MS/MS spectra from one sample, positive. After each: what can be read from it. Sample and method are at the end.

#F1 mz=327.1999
89.0594=9999 C4H9O2+
133.0857=9145 C6H13O3+ (C8H18O5 lost)
177.1119=1561 C8H17O4+ (C6H14O4 lost)
107.0700=868 C4H11O3+
327.2019=651 C14H31O8+ (precursor)
283.1746=311
87.0438=304
151.0963=289
ID: Ion formula C14H31O8+; adduct and structure open. (p = 1.00). Eluted at 208 s.

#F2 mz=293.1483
293.1483=9999 C15H21N2O4+ (precursor)
275.1389=1316 C15H19N2O3+ (H2O lost)
261.1223=961 C14H17N2O3+ (CH4O lost)
275.1009=955
276.1220=464 C15H18NO4+ (NH3 lost)
248.1268=434 C14H18NO3+ (CH3NO lost)
276.0865=237
247.1066=227 C13H15N2O3+ (C2H6O lost)
231.1487=218 C14H19N2O+ (CH2O3 lost)
258.1133=203
249.1247=201
247.1479=193
249.1589=179 C14H21N2O2+ (CO2 lost)
265.1535=178 C14H21N2O3+ (CO lost)
ID: Ion formula C15H21N2O4+; adduct and structure open. (p = 0.99). Eluted at 210 s.

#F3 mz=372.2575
133.0857=9999 C6H13O3+
89.0594=6611 C4H9O2+
327.2009=3872 C14H31O8+ (C2H7N lost)
177.1119=3117 C8H17O4+ (C8H21NO4 lost)
103.0386=938 C4H7O3+
283.1742=677 C12H27O7+ (C4H11NO lost)
239.1485=674 C10H23O6+ (C6H15NO2 lost)
107.0699=633 C4H11O3+
337.1291=461
319.1178=398
151.0966=370
291.1236=324
221.1373=300
147.0656=286
ID: C16H38NO8+; most likely C16H34O8 as [M+NH4]+. No structure assigned. Class: Organooxygen compounds. (p = 0.95). Eluted at 212 s.
Ranked candidates for C16H34O8 [M+NH4]+: CCOCCOCCOCCOCCOCCOCCOCCO 0.20; something else 0.80

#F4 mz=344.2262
133.0856=9999 C6H13O3+ from *CCOCCOCCO
89.0593=7817 C4H9O2+ from *CCOCCO
177.1117=2583 C8H17O4+ from *CCOCCOCCOCCO
327.2006=2524 C14H31O8+ (NH3 lost)
107.0698=737 C4H11O3+ from *OCCOCCO
283.1740=657 C12H27O7+ from *OCCOCCOCCOCCOCCOCCO
239.1481=496 C10H23O6+ from *OCCOCCOCCOCCOCCO
344.2217=367
151.0962=312
221.1375=221
ID: Best structure, with high confidence: heptaethylene glycol, OCCOCCOCCOCCOCCOCCOCCO (C14H30O8, [M+NH4]+). (p = 0.96). Eluted at 214 s.
Ranked candidates for C14H30O8 [M+NH4]+: heptaethylene glycol, OCCOCCOCCOCCOCCOCCOCCO 0.96; something else 0.04

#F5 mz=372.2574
133.0855=9999 C6H13O3+
89.0593=6928 C4H9O2+
327.2005=3938 C14H31O8+ (C2H7N lost)
177.1117=2959 C8H17O4+ (C8H21NO4 lost)
103.0385=905 C4H7O3+
239.1487=654 C10H23O6+ (C6H15NO2 lost)
283.1742=632 C12H27O7+ (C4H11NO lost)
107.0699=620 C4H11O3+
337.1251=368
337.0929=354
319.1167=351
291.1226=327
309.0968=307
151.0959=271
ID: C16H38NO8+; most likely C16H34O8 as [M+NH4]+. No structure assigned. (p = 0.96). Eluted at 214 s.
Ranked candidates for C16H34O8 [M+NH4]+: CCOCCOCCOCCOCCOCCOCCOCCO 0.20; something else 0.80

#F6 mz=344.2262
133.0857=9999 C6H13O3+ from *CCOCCOCCO
89.0594=7738 C4H9O2+ from *CCOCCO
177.1120=2639 C8H17O4+ from *CCOCCOCCOCCO
327.2008=2639 C14H31O8+ (NH3 lost)
283.1744=760 C12H27O7+ from *OCCOCCOCCOCCOCCOCCO
107.0700=756 C4H11O3+ from *OCCOCCO
239.1489=553 C10H23O6+ from *OCCOCCOCCOCCOCCO
151.0966=330
344.2224=266
195.1218=257
221.1376=224
87.0438=214
ID: Best structure, with high confidence: heptaethylene glycol, OCCOCCOCCOCCOCCOCCOCCO (C14H30O8, [M+NH4]+). (p = 0.96). Eluted at 215 s.
Ranked candidates for C14H30O8 [M+NH4]+: heptaethylene glycol, OCCOCCOCCOCCOCCOCCOCCO 0.96; something else 0.04

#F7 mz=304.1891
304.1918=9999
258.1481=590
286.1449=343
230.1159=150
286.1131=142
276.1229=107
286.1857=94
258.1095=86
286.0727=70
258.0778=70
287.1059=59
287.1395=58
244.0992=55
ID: Unassigned. Eluted at 216 s.

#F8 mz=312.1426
266.1383=9999 C14H20NO4+ (CH2O2 lost)
312.1429=8144 C15H22NO6+ (precursor)
248.1276=2468 C14H18NO3+ (CH2O2 + H2O lost)
193.1219=1600 C12H17O2+ (C3H5NO4 lost)
294.1330=1439 C15H20NO5+ (H2O lost)
220.1327=1089 C13H18NO2+ (C2H4O4 lost)
161.0958=876 C11H13O+ (C4H9NO5 lost)
294.0969=734
203.1064=685 C13H15O2+ (C2H7NO4 lost)
198.0756=570 C9H12NO4+ (C6H10O2 lost)
126.0548=509 C6H8NO2+ (C9H14O4 lost)
88.0390=506 C3H6NO2+
175.1115=503 C12H15O+ (C3H7NO5 lost)
202.1223=495 C13H16NO+ (C2H6O5 lost)
ID: [M+H]+ of 3-Pyrrolidineacetic acid, 2-carboxy-4-[(1Z,3E,5R)-5-carboxy-1-methyl-1,3-hexadien-1-yl]-, (2S,3S,4S)- (C15H21NO6); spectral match. CC(=CC=CC(C)C(=O)O)C1CNC(C(=O)O)C1CC(=O)O. Eluted at 217 s.

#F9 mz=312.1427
266.1381=9999 C14H20NO4+ (CH2O2 lost)
312.1431=8075 C15H22NO6+ (precursor)
248.1275=2463 C14H18NO3+ (CH2O2 + H2O lost)
193.1219=1647 C12H17O2+ (C3H5NO4 lost)
294.1323=1338 C15H20NO5+ (H2O lost)
220.1326=1258 C13H18NO2+ (C2H4O4 lost)
161.0957=839 C11H13O+ (C4H9NO5 lost)
203.1062=721 C13H15O2+ (C2H7NO4 lost)
294.0964=525
74.0233=499 C2H4NO2+
198.0757=494 C9H12NO4+ (C6H10O2 lost)
202.1222=493 C13H16NO+ (C2H6O5 lost)
191.1064=492 C12H15O2+ (C3H7NO4 lost)
88.0389=490 C3H6NO2+
ID: [M+H]+ of 3-Pyrrolidineacetic acid, 2-carboxy-4-[(1Z,3E,5R)-5-carboxy-1-methyl-1,3-hexadien-1-yl]-, (2S,3S,4S)- (C15H21NO6); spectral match. CC(=CC=CC(C)C(=O)O)C1CNC(C(=O)O)C1CC(=O)O. Eluted at 219 s.

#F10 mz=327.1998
89.0594=9999 C4H9O2+ from *CCOCCO
133.0857=8954 C6H13O3+ from *CCOCCOCCO
177.1118=1687 C8H17O4+ from *CCOCCOCCOCCO
107.0699=976 C4H11O3+ from *OCCOCCO
327.2009=515 C14H31O8+ (precursor)
151.0963=299
87.0438=280
283.1743=253
239.1489=221
ID: Best structure, with high confidence: heptaethylene glycol, OCCOCCOCCOCCOCCOCCOCCO (C14H30O8, [M+H]+). (p = 0.97). Eluted at 220 s.
Ranked candidates for C14H30O8 [M+H]+: heptaethylene glycol, OCCOCCOCCOCCOCCOCCOCCO 0.97; something else 0.03

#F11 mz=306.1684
306.1701=9999 C17H24NO4+ (precursor)
288.1596=1189 C17H22NO3+ (H2O lost)
274.1430=941 C16H20NO3+ (CH4O lost)
256.1329=314 C16H18NO2+ (CH6O2 lost)
288.1254=258
262.2153=220
288.0833=218
96.0802=200 C6H10N+
260.1624=196
260.1254=132
288.1961=117
262.1814=114
274.1034=109
260.0885=102
ID: C17H24NO4+; most likely C17H23NO4 as [M+H]+. No structure assigned. (p = 0.90). Eluted at 222 s.
Ranked candidates for C17H23NO4 [M+H]+: COC1CC=C2CCN3CCCC4(O)COC(=O)C=C4C23C1 0.21; COC1CC=C2CCN3CCCC4(CO)OC(=O)C=C4C23C1 0.06; CCC1=CC2CC3(OC(=O)C=C13)C1CCC(C(OC)OC)N21 0.04; COC(=O)CCC1CC2=CC(=O)OC23CC1N1CCCCC13 (in silico) 0.03; something else 0.66

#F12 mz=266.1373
266.1375=9999 C14H20NO4+ (precursor)
248.1270=2323 C14H18NO3+ (H2O lost)
220.1326=1384 C13H18NO2+ (CH2O2 lost)
248.0910=1051
202.1218=723 C13H16NO+ (CH2O2 + H2O lost)
191.1059=641 C12H15O2+ (C2H5NO2 lost)
126.0545=615 C6H8NO2+ (C8H12O2 lost)
220.0955=547 C12H14NO3+ (C2H6O lost)
193.1214=475 C12H17O2+ (C2H3NO2 lost)
248.1626=452
248.0551=451
230.1166=447 C14H16NO2+ (2 H2O lost)
251.1380=402
152.0698=402 C8H10NO2+ (C6H10O2 lost)
ID: Ion formula C14H20NO4+; adduct and structure open. (p = 0.99). Eluted at 225 s.

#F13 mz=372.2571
133.0856=9999 C6H13O3+
89.0593=6699 C4H9O2+
327.2005=3650 C14H31O8+ (C2H7N lost)
177.1117=2812 C8H17O4+ (C8H21NO4 lost)
103.0385=1239 C4H7O3+
107.0699=709 C4H11O3+
283.1742=633 C12H27O7+ (C4H11NO lost)
337.1291=617
239.1478=589 C10H23O6+ (C6H15NO2 lost)
227.1748=480
147.0649=447 C6H11O4+
355.1381=309
221.1371=307
319.1179=296
ID: C16H38NO8+; most likely C16H34O8 as [M+NH4]+. No structure assigned. Class: Organooxygen compounds. (p = 0.95). Eluted at 226 s.
Ranked candidates for C16H34O8 [M+NH4]+: CCOCCOCCOCCOCCOCCOCCOCCO 0.20; something else 0.80

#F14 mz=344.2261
133.0857=9999 C6H13O3+ from *CCOCCOCCO
89.0594=7900 C4H9O2+ from *CCOCCO
327.2008=2571 C14H31O8+ (NH3 lost)
177.1119=2446 C8H17O4+ from *CCOCCOCCOCCO
107.0699=757 C4H11O3+ from *OCCOCCO
283.1742=583 C12H27O7+ from *OCCOCCOCCOCCOCCOCCO
239.1486=394
344.2213=315
221.1384=277
151.0961=271
87.0436=244
ID: Best structure, with high confidence: heptaethylene glycol, OCCOCCOCCOCCOCCOCCOCCO (C14H30O8, [M+NH4]+). (p = 0.96). Eluted at 228 s.
Ranked candidates for C14H30O8 [M+NH4]+: heptaethylene glycol, OCCOCCOCCOCCOCCOCCOCCO 0.96; something else 0.04

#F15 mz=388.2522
133.0855=9999 C6H13O3+
89.0592=8764 C4H9O2+
177.1116=3103 C8H17O4+
388.2567=2497 C16H38NO9+ (precursor)
371.2267=1210 C16H35O9+ (NH3 lost)
353.1221=1152
107.0698=815 C4H11O3+
307.1174=778
370.1752=778
335.1118=756
325.1274=694
289.1064=572
370.1339=438
239.1480=414 C10H23O6+ (C6H15NO3 lost)
ID: Octaethylene glycol, OCCOCCOCCOCCOCCOCCOCCOCCO or a close isomer (C16H34O9, [M+NH4]+). (p = 0.91). Eluted at 228 s.
Ranked candidates for C16H34O9 [M+NH4]+: Octaethylene glycol, OCCOCCOCCOCCOCCOCCOCCOCCO 0.44; something else 0.56

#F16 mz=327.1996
89.0592=9999 C4H9O2+
133.0855=8725 C6H13O3+ (C8H18O5 lost)
177.1116=1554 C8H17O4+ (C6H14O4 lost)
107.0698=949 C4H11O3+
327.2006=490 C14H31O8+ (precursor)
283.1740=276
87.0436=263
151.0960=247
239.1485=235
ID: Ion formula C14H31O8+; adduct and structure open. (p = 1.00). Eluted at 231 s.

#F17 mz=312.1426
312.1440=9999 C15H22NO6+ (precursor)
266.1382=9359 C14H20NO4+ (CH2O2 lost)
294.1317=4328 C15H20NO5+ (H2O lost)
248.1276=3803 C14H18NO3+ (CH2O2 + H2O lost)
294.0999=2912
276.1229=1609
193.1219=1230 C12H17O2+ (C3H5NO4 lost)
220.1325=1116 C13H18NO2+ (C2H4O4 lost)
276.0859=876
198.0759=857 C9H12NO4+ (C6H10O2 lost)
266.1009=828
203.1063=803 C13H15O2+ (C2H7NO4 lost)
248.0925=795
161.0956=793 C11H13O+ (C4H9NO5 lost)
ID: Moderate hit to 3-Pyrrolidineacetic acid, 2-carboxy-4-[(1Z,3E,5R)-5-carboxy-1-methyl-1,3-hexadien-1-yl]-, (2S,3S,4S)-, CC(=CC=CC(C)C(=O)O)C1CNC(C(=O)O)C1CC(=O)O; C15H21NO6 as [M+H]+. The formula is firmer than the structure. Eluted at 232 s.

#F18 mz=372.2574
133.0857=9999 C6H13O3+
89.0594=7236 C4H9O2+
327.2007=4096 C14H31O8+ (C2H7N lost)
177.1119=3132 C8H17O4+ (C8H21NO4 lost)
107.0700=868 C4H11O3+
283.1748=833 C12H27O7+ (C4H11NO lost)
239.1488=633 C10H23O6+ (C6H15NO2 lost)
103.0386=465 C4H7O3+
151.0960=392
337.1268=319
221.1390=299
195.1230=285
134.0889=280
87.0437=255
ID: C16H38NO8+; most likely C16H34O8 as [M+NH4]+. No structure assigned. Class: Organooxygen compounds. (p = 0.95). Eluted at 237 s.
Ranked candidates for C16H34O8 [M+NH4]+: CCOCCOCCOCCOCCOCCOCCOCCO 0.20; something else 0.80

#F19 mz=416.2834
133.0856=9999 C6H13O3+
89.0593=7582 C4H9O2+
177.1118=2995 C8H17O4+
381.1188=2344
335.1132=2220
363.1087=2118
371.2272=1976 C16H35O9+ (C2H7N lost)
353.1246=1859
317.1035=1141
363.1452=925
345.0977=813
398.1277=785
381.1549=773
398.1768=773
ID: C18H42NO9+; most likely C18H38O9 as [M+NH4]+. No structure assigned. (p = 0.93). Eluted at 237 s.

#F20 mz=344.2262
133.0857=9999 C6H13O3+ from *CCOCCOCCO
89.0594=7616 C4H9O2+ from *CCOCCO
177.1119=2373 C8H17O4+ from *CCOCCOCCOCCO
327.2010=2237 C14H31O8+ (NH3 lost)
107.0699=760 C4H11O3+ from *OCCOCCO
283.1747=559 C12H27O7+ from *OCCOCCOCCOCCOCCOCCO
239.1482=485 C10H23O6+ from *OCCOCCOCCOCCOCCO
151.0963=288
195.1227=213
221.1384=211
ID: Best structure, with high confidence: heptaethylene glycol, OCCOCCOCCOCCOCCOCCOCCO (C14H30O8, [M+NH4]+). (p = 0.96). Eluted at 238 s.
Ranked candidates for C14H30O8 [M+NH4]+: heptaethylene glycol, OCCOCCOCCOCCOCCOCCOCCO 0.96; something else 0.04

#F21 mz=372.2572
133.0857=9999 C6H13O3+
89.0593=6928 C4H9O2+
327.2007=3383 C14H31O8+ (C2H7N lost)
177.1119=2658 C8H17O4+ (C8H21NO4 lost)
239.1481=613 C10H23O6+ (C6H15NO2 lost)
107.0699=611 C4H11O3+
283.1745=582 C12H27O7+ (C4H11NO lost)
103.0385=378
151.0961=351
134.0886=308
221.1381=296
337.1229=241
195.1219=232
ID: C16H38NO8+; most likely C16H34O8 as [M+NH4]+. No structure assigned. (p = 0.95). Eluted at 239 s.
Ranked candidates for C16H34O8 [M+NH4]+: CCOCCOCCOCCOCCOCCOCCOCCO 0.20; something else 0.80

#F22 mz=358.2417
133.0856=9999 C6H13O3+
89.0593=7109 C4H9O2+
327.2005=3525 C14H31O8+ (CH5N lost)
177.1117=2734 C8H17O4+ (C7H19NO4 lost)
358.2380=1752
323.1128=776
107.0698=757 C4H11O3+
103.0385=691 C4H7O3+
283.1742=675 C12H27O7+ (C3H9NO lost)
341.1208=646
114.0910=554
239.1477=547 C10H23O6+ (C5H13NO2 lost)
227.1750=527
277.1067=512
ID: C15H36NO8+; most likely C15H32O8 as [M+NH4]+. No structure assigned. (p = 0.91). Eluted at 239 s.
Ranked candidates for C15H32O8 [M+NH4]+: COCCOCCOCCOCCOCCOCCOCCO 0.30; OCCCOCCOCCOCCOCCOCCOCCO 0.19; CC(O)COCCOCCOCCOCCOCCOCCO 0.17; CC(CO)OCCOCCOCCOCCOCCOCCO (in silico) 0.03; something else 0.31

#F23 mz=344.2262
133.0856=9999 C6H13O3+ from *CCOCCOCCO
89.0593=8402 C4H9O2+ from *CCOCCO
327.2006=2749 C14H31O8+ (NH3 lost)
177.1118=2522 C8H17O4+ from *CCOCCOCCOCCO
107.0700=746 C4H11O3+ from *OCCOCCO
283.1743=637 C12H27O7+ from *OCCOCCOCCOCCOCCOCCO
239.1482=488 C10H23O6+ from *OCCOCCOCCOCCOCCO
151.0959=374
221.1372=315
195.1227=229
ID: Best structure, with high confidence: heptaethylene glycol, OCCOCCOCCOCCOCCOCCOCCO (C14H30O8, [M+NH4]+). Class: Organooxygen compounds. (p = 0.96). Eluted at 240 s.
Ranked candidates for C14H30O8 [M+NH4]+: heptaethylene glycol, OCCOCCOCCOCCOCCOCCOCCO 0.96; something else 0.04

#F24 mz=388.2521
133.0856=9999 C6H13O3+ from *CCOCCOCCO
89.0593=8564 C4H9O2+ from *CCOCCO
177.1117=2678 C8H17O4+ from *CCOCCOCCOCCO
371.2265=974 C16H35O9+ (NH3 lost)
107.0699=805 C4H11O3+ from *OCCOCCO
283.1743=348
327.2005=329
221.1378=296
87.0437=275
388.2568=272 C16H38NO9+ (precursor)
239.1488=271
151.0962=262
131.0701=222
ID: Best structure, with high confidence: Octaethylene glycol, OCCOCCOCCOCCOCCOCCOCCOCCO (C16H34O9, [M+NH4]+). (p = 0.90). Eluted at 240 s.
Ranked candidates for C16H34O9 [M+NH4]+: Octaethylene glycol, OCCOCCOCCOCCOCCOCCOCCOCCO 0.90; something else 0.10

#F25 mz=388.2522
133.0856=9999 C6H13O3+ from *CCOCCOCCO
89.0593=8857 C4H9O2+ from *CCOCCO
177.1118=2859 C8H17O4+ from *CCOCCOCCOCCO
371.2271=1071 C16H35O9+ (NH3 lost)
107.0699=837 C4H11O3+ from *OCCOCCO
327.2006=389
283.1748=366
87.0437=308
131.0702=276
221.1380=244
239.1482=237
151.0962=232
388.2471=227
ID: Best structure, with high confidence: Octaethylene glycol, OCCOCCOCCOCCOCCOCCOCCOCCO (C16H34O9, [M+NH4]+). Class: Organooxygen compounds. (p = 0.90). Eluted at 241 s.
Ranked candidates for C16H34O9 [M+NH4]+: Octaethylene glycol, OCCOCCOCCOCCOCCOCCOCCOCCO 0.90; something else 0.10

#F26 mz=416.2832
133.0856=9999 C6H13O3+
89.0593=7411 C4H9O2+
177.1117=3354 C8H17O4+
371.2265=2156 C16H35O9+ (C2H7N lost)
335.1127=1186
363.1078=1012
353.1240=876
381.1185=871
107.0699=703 C4H11O3+
317.1022=649
103.0385=633 C4H7O3+
283.1753=574 C12H27O7+ (C6H15NO2 lost)
398.1725=500
307.1180=498
ID: C18H42NO9+; most likely C18H38O9 as [M+NH4]+. No structure assigned. Class: Organooxygen compounds. (p = 0.95). Eluted at 242 s.

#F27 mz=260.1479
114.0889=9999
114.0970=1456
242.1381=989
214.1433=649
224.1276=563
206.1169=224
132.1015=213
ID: Unknown. Eluted at 242 s.

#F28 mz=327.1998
89.0593=9999 C4H9O2+
133.0856=8651 C6H13O3+ (C8H18O5 lost)
177.1117=1427 C8H17O4+ (C6H14O4 lost)
107.0699=997 C4H11O3+
327.2002=559 C14H31O8+ (precursor)
151.0961=316
87.0436=272
283.1732=259
239.1483=238
ID: Ion formula C14H31O8+; adduct and structure open. (p = 1.00). Eluted at 243 s.

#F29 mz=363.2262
363.2273=9999 C20H31N2O4+ (precursor)
319.2008=1251 C18H27N2O3+ (C2H4O lost)
105.0695=382 C8H9+
229.1581=351 C16H21O+ (C4H10N2O3 lost)
345.1414=343
246.1846=332 C16H24NO+ (C4H7NO3 lost)
345.2151=297 C20H29N2O3+ (H2O lost)
345.1110=293
119.0852=260 C9H11+
118.0495=235 C4H8NO3+
245.1525=235 C16H21O2+ (C4H10N2O2 lost)
109.1010=128 C8H13+
317.1451=119
201.1632=118 C15H21+ (C5H10N2O4 lost)
ID: Tentative composition C20H31N2O4+. (p = 0.65). Eluted at 248 s.

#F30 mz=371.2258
89.0593=9999 C4H9O2+
133.0857=8036 C6H13O3+
177.1119=1449 C8H17O4+ (C8H18O5 lost)
107.0699=948 C4H11O3+
87.0437=400 C4H7O2+
151.0962=221
ID: Ion formula C16H35O9+; adduct and structure open. (p = 0.99). Eluted at 249 s.

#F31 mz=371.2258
89.0593=9999 C4H9O2+
133.0856=8212 C6H13O3+
177.1117=1479 C8H17O4+ (C8H18O5 lost)
107.0698=1008 C4H11O3+
87.0437=392
151.0961=202
ID: Ion formula C16H35O9+; adduct and structure open. (p = 0.99). Eluted at 250 s.

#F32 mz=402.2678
133.0857=9999 C6H13O3+
89.0594=7699 C4H9O2+
177.1119=3115 C8H17O4+
371.2267=1981 C16H35O9+ (CH5N lost)
194.0493=1687
103.0386=1232 C4H7O3+
349.1289=826
384.1993=823
367.1383=764
339.1074=705
107.0700=696 C4H11O3+
321.1011=632
367.1029=623
321.1343=593
ID: C17H40NO9+; most likely C17H36O9 as [M+NH4]+. No structure assigned. (p = 0.95). Eluted at 251 s.

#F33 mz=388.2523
133.0856=9999 C6H13O3+ from *CCOCCOCCO
89.0593=8080 C4H9O2+ from *CCOCCO
177.1118=2702 C8H17O4+ from *CCOCCOCCOCCO
371.2269=1153 C16H35O9+ (NH3 lost)
107.0699=809 C4H11O3+ from *OCCOCCO
327.2009=460 C14H31O8+ from *OCCOCCOCCOCCOCCOCCOCCO
283.1746=388
151.0961=277
87.0437=262
239.1473=242
131.0696=213
221.1386=209
ID: Best structure, with high confidence: Octaethylene glycol, OCCOCCOCCOCCOCCOCCOCCOCCO (C16H34O9, [M+NH4]+). (p = 0.90). Eluted at 252 s.
Ranked candidates for C16H34O9 [M+NH4]+: Octaethylene glycol, OCCOCCOCCOCCOCCOCCOCCOCCO 0.90; something else 0.10

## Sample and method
Source given for the study: environmental samples
Acquired on: LTQ Orbitrap Elite
Study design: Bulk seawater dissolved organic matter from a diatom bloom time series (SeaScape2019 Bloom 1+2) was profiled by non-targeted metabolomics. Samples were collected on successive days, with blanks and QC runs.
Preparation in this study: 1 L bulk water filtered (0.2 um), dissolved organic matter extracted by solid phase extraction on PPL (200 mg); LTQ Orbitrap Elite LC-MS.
Extract: solid phase extraction, PPL 200 mg
Material: bulk seawater dissolved organic matter
Project: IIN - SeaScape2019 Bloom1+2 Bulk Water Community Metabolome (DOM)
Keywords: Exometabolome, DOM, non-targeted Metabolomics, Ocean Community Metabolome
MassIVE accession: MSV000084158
